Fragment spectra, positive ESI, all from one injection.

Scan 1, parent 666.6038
strong (>30%): 264.2683 [C18H34N+] 339.2897 [C21H39O3+] 367.3211 [C23H43O3+] 631.5635
medium (5-30%): 117.0916 [C6H13O2+] 213.8175 436.9624
Annotation: Ion formula C41H80NO5+; adduct and structure open. Estimated probability 1.00.

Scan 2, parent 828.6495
strong (>30%): 687.6292 [C45H83O4+ (C2H8NO4P lost)]
medium (5-30%): 184.0740 [C5H15NO4P+] 687.5166
weak (<5%): 79.0310 111.1173 170.9098 220.1027 349.3500 560.4133 820.4954
Annotation: Ion formula C47H91NO8P+; adduct and structure open. Estimated probability 1.00.

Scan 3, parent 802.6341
strong (>30%): 661.6149 [C43H81O4+ (C2H8NO4P lost)]
medium (5-30%): 120.1300 143.1100 184.0735 [C5H15NO4P+] 265.2527 [C18H33O+] 337.2867 [C18H42O3P+] 353.8331
weak (<5%): 66.0987
Annotation: Ion formula C45H89NO8P+; adduct and structure open. Estimated probability 1.00.

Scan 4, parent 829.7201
strong (>30%): 184.0735 [C5H15NO4P+]
weak (<5%): 290.9592 615.0836
Annotation: Fragments are those of a sphingomyelin. Mass fits SM 43:1;O2, C48H97N2O6P, as [M+H]+.

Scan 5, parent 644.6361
strong (>30%): 89.0597 133.0860 264.2688 [C18H34N+]
medium (5-30%): 116.0231 132.9941 177.1117 252.2684 [C17H34N+] 278.2827 282.2782 [C18H36NO+] 459.2776
Annotation: Fragments are those of a ceramide. Mass fits Cer 18:1;O2/25:1, C43H83NO3, as [M+H-H2O]+.

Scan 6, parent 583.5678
strong (>30%): 71.0858 [C5H11+] 313.2739 [C19H37O3+]
medium (5-30%): 57.0339 [C3H5O+] 57.0703 [C4H9+] 83.0858 [C6H11+] 85.1014 [C6H13+] 565.5575 [C37H73O3+ (H2O lost)]
weak (<5%): 75.0443 [C3H7O2+] 99.1180 250.2079 257.2496 273.2331 365.7782 478.9133
Annotation: Ion formula C37H75O4+; adduct and structure open. Estimated probability 1.00.

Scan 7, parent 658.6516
strong (>30%): 264.2686 [C18H34N+]
medium (5-30%): 282.2783 [C18H36NO+] 292.3007 [C20H38N+] 658.6533 [C44H84NO2+ (precursor)]
weak (<5%): 59.0494 98.0370 117.0912 252.2685 350.7537 354.6747 587.2586
Annotation: Cer 18:1;O2/26:1, C44H85NO3, [M+H-H2O]+; ceramide by its class-specific fragments.

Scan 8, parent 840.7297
strong (>30%): 264.2691 [C18H34N+] 292.3007 [C20H38N+]
medium (5-30%): 61.9483 87.9450 93.8848 528.7798 566.0156 642.6506 660.6675 [C44H86NO2+ (C6H12O6 lost)] 669.1852 753.9199
Annotation: [M+H]+ of HexCer 44:1;O2, C50H97NO8 (rule-based lipid annotation). Sum composition; the individual chains are not resolved.

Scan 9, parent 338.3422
strong (>30%): 303.3048 [C22H39+ (H2O + NH3 lost)] 321.3155 [C22H41O+ (NH3 lost)] 338.3417 [C22H44NO+ (precursor)]
medium (5-30%): 57.0703 [C4H9+] 69.0701 [C5H9+] 81.0701 [C6H9+] 83.0856 [C6H11+] 95.0858 [C7H11+] 97.1014 [C7H13+] 111.1169 [C8H15+] 121.1014 [C9H13+] 123.1169 [C9H15+] 135.1170 [C10H15+] 149.1328 [C11H17+ (C11H27NO lost)]
Annotation: Ion formula C22H44NO+; adduct and structure open. Class: Fatty Acyls. Possibly formed in the source. Estimated probability 1.00.

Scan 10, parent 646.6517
strong (>30%): 264.2686 [C18H34N+]
medium (5-30%): 221.7827 250.2525 [C17H32N+] 252.2670 278.2840 [C19H36N+] 296.2940 [C19H38NO+] 441.2910 530.7335 628.6338 646.6512 [C43H84NO2+ (precursor)]
weak (<5%): 134.8370
Annotation: Head-group and chain ions give ceramide: Cer 18:1;O2/25:0, C43H85NO3, [M+H-H2O]+.

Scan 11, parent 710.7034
strong (>30%): 692.6930 [C45H90NO3+ (H2O lost)]
medium (5-30%): 59.0493 [C3H7O+] 60.0447 [C2H6NO+] 72.9978 94.0338 177.1782 324.3276 [C21H42NO+] 588.2878
Annotation: Lipid Cer 45:0;O3 (C45H91NO4, [M+H]+); chains and positions are not fixed. Estimated probability 0.97.

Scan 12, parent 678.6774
strong (>30%): 264.2681 [C18H34N+] 292.2993 [C20H38N+]
medium (5-30%): 83.9441 156.1801 237.1017 278.2835 [C19H36N+] 280.2997 [C19H38N+] 282.2798 [C18H36NO+] 296.1324 582.7623 660.6542
weak (<5%): 80.8692
Annotation: Fragments are those of a ceramide. Mass fits Cer 44:1;O2, C44H87NO3, as [M+H]+. Sum composition; the individual chains are not resolved.

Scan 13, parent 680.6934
strong (>30%): 662.6812 [C44H88NO2+ (H2O lost)]
medium (5-30%): 312.3261 [C20H42NO+]
weak (<5%): 50.9469 59.0494 [C3H7O+] 66.0442 152.1701 321.2245 436.8185 455.0503 490.0482 550.5639
Annotation: Likely formula C44H89NO3 ([M+H]+, ion C44H90NO3+). Estimated probability 0.97.

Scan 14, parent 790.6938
strong (>30%): 519.4419 [C33H59O4+] 547.4725 [C35H63O4+]
medium (5-30%): 319.0467 388.9670 438.4494 543.7477
Annotation: Ion formula C49H92NO6+; adduct and structure open. Class: Glycerolipids. Estimated probability 0.94.

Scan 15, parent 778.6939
strong (>30%): 116.1435 507.4417 [C32H59O4+]
medium (5-30%): 86.9186 121.1011 [C9H13+] 140.9008 281.2169 347.8397 384.4728 534.6608 535.4730 [C34H63O4+] 712.2720
Annotation: Ion formula C48H92NO6+; adduct and structure open. Class: Glycerolipids. Estimated probability 0.94.

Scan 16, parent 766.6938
strong (>30%): 493.4229 495.4400 [C31H59O4+] 521.4551 [C33H61O4+]
medium (5-30%): 95.0857 [C7H11+] 102.1277 109.1012 [C8H13+] 121.1006 [C9H13+] 211.2070 467.4113 [C29H55O4+] 507.4384 523.4709 [C33H63O4+] 542.8004 549.4871 [C35H65O4+] 606.4656
Annotation: Ion formula C47H92NO6+; adduct and structure open. Estimated probability 1.00.

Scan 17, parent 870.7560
strong (>30%): 573.4899 [C37H65O4+] 575.4948 599.5007
medium (5-30%): 154.1867 161.1066 172.8663 567.0622 606.2202
Annotation: triacylglycerol; TG 52:5; C55H96O6; [M+NH4]+.

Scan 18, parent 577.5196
strong (>30%): 577.5185 [C37H69O4+ (precursor)]
medium (5-30%): 57.0702 [C4H9+] 67.0544 [C5H7+] 69.0700 [C5H9+] 71.0857 [C5H11+] 81.0699 [C6H9+] 83.0857 [C6H11+] 85.1013 [C6H13+] 95.0855 [C7H11+] 97.1013 [C7H13+] 109.1012 [C8H13+] 135.1169 [C10H15+] 239.2367 [C16H31O+] 265.2528 [C18H33O+]
Annotation: Best ion formula, uncertain: C37H69O4+.

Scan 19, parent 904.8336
strong (>30%): 102.1278
medium (5-30%): 80.1029 85.1014 [C6H13+] 87.9476 428.2770 668.3821 738.2997 902.3556
Annotation: Ion formula C57H110NO6+; adduct and structure open. Estimated probability 0.91.

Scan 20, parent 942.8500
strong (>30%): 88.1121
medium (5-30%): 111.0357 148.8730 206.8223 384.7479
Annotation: Ion formula C60H112NO6+; adduct and structure open. Estimated probability 0.93.

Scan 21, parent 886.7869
strong (>30%): 81.0700 [C6H9+] 152.9777 292.9626 580.1310 587.5057 [C38H67O4+] 589.5195 [C38H69O4+] 696.0739 778.6980
Annotation: Likely formula C56H100O6 ([M+NH4]+, ion C56H104NO6+). Class: Glycerolipids. Estimated probability 0.94.

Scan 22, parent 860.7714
strong (>30%): 561.4853 575.5015 [C37H67O4+] 589.5159
medium (5-30%): 81.0701 [C6H9+] 95.0854 [C7H11+] 123.1172 [C9H15+] 232.2384 265.2520 [C18H33O+] 311.2602 [C22H33N+•] 325.2752 [C20H37O3+] 339.2866 563.5045 [C36H67O4+] 601.5200 [C39H69O4+] 690.7712
Annotation: Ion formula C54H102NO6+; adduct and structure open. Estimated probability 1.00.

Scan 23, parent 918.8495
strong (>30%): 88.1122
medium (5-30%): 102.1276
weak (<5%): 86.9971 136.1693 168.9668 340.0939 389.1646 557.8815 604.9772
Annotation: Ion formula C58H112NO6+; adduct and structure open. Estimated probability 0.96.

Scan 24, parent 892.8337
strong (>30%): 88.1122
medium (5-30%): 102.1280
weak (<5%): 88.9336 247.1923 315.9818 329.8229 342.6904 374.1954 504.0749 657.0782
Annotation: Ion formula C56H110NO6+; adduct and structure open. Estimated probability 0.93.

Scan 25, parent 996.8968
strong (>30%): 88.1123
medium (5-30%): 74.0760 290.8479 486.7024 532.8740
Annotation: Ion formula C64H118NO6+; adduct and structure open. Estimated probability 0.93.

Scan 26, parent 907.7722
strong (>30%): 907.7734 [C57H104NaO6+ (precursor)]
medium (5-30%): 603.5354 625.5174
weak (<5%): 74.0967 81.0701 121.1012 265.2540 [C18H33O+] 626.5279
Annotation: Likely formula C57H104O6 ([M+Na]+, ion C57H104NaO6+). Class: Glycerolipids. Estimated probability 0.95.

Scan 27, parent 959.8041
strong (>30%): 959.8041 [C61H108NaO6+ (precursor)]
medium (5-30%): 677.5490
weak (<5%): 74.0969 101.9247 181.0266 [C10H6NaO2+] 625.5217 [C41H69O4+] 651.5345 655.5646
Annotation: Best ion formula, uncertain: C61H108NaO6+.

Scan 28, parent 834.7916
strong (>30%): 69.0702 [C5H9+] 71.0856 [C5H11+] 83.0857 [C6H11+] 111.1171 [C8H15+] 535.5090 [C35H67O3+] 549.4855 561.5241 [C37H69O3+] 563.5366 589.5533 [C39H73O3+]
medium (5-30%): 85.1016 [C6H13+] 97.1012 [C7H13+] 388.2599 612.7159 652.3162
Annotation: Best ion formula, uncertain: C53H104NO5+.

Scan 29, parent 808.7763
strong (>30%): 535.5034 563.5378 [C37H71O3+]
medium (5-30%): 57.0703 [C4H9+] 69.0701 [C5H9+] 71.0855 [C5H11+] 83.0855 [C6H11+] 85.1013 [C6H13+] 95.0855 [C7H11+] 111.1170 [C8H15+] 197.7912 297.8756 523.4728 [C33H63O4+] 547.2839
Annotation: Likely formula C51H98O5 ([M+NH4]+, ion C51H102NO5+). Estimated probability 0.94.

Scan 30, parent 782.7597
strong (>30%): 71.0857 [C5H11+] 85.1011 [C6H13+] 509.4955 [C33H65O3+] 537.5220
medium (5-30%): 57.0339 [C3H5O+] 57.0702 [C4H9+] 184.1783 456.3703 523.4714
Annotation: Likely formula C49H96O5 ([M+NH4]+, ion C49H100NO5+). Estimated probability 0.99.

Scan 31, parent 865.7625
strong (>30%): 865.7617 [C55H102NaO5+ (precursor)]
medium (5-30%): 95.0855 [C7H11+] 552.5084 564.5051 565.5181 566.5198 577.5222 [C37H69O4+] 578.5247 591.5334 592.5405
weak (<5%): 71.0857 [C5H11+] 97.1016 [C7H13+] 563.5020 606.5591
Annotation: Best ion formula, uncertain: C55H102NaO5+.

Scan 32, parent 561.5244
strong (>30%): 57.0703 [C4H9+] 69.0701 [C5H9+] 83.0855 [C6H11+] 95.0857 [C7H11+] 97.1012 [C7H13+] 561.5210 [C37H69O3+ (precursor)]
medium (5-30%): 71.0855 [C5H11+] 81.0697 [C6H9+] 85.1013 [C6H13+] 109.1007 [C8H13+] 111.1162 [C8H15+] 125.1331 [C9H17+] 543.5845
Annotation: Best ion formula, uncertain: C37H69O3+. Estimated probability 0.70.

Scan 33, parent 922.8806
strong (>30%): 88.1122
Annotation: Ion formula C58H116NO6+; adduct and structure open. Estimated probability 0.96.

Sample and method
Organism: Homo sapiens
MS platform: Thermo Q Exactive Orbitrap
Study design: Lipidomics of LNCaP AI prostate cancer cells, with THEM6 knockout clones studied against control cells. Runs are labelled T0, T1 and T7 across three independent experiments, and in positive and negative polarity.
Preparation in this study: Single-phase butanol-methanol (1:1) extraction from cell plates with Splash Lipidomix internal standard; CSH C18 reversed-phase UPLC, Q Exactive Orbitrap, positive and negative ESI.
Strain: LNCaP AI
Method: positive polarity, reversed-phase C18
Extract: butanol-methanol (1:1)
Material: LNCaP AI cells
Data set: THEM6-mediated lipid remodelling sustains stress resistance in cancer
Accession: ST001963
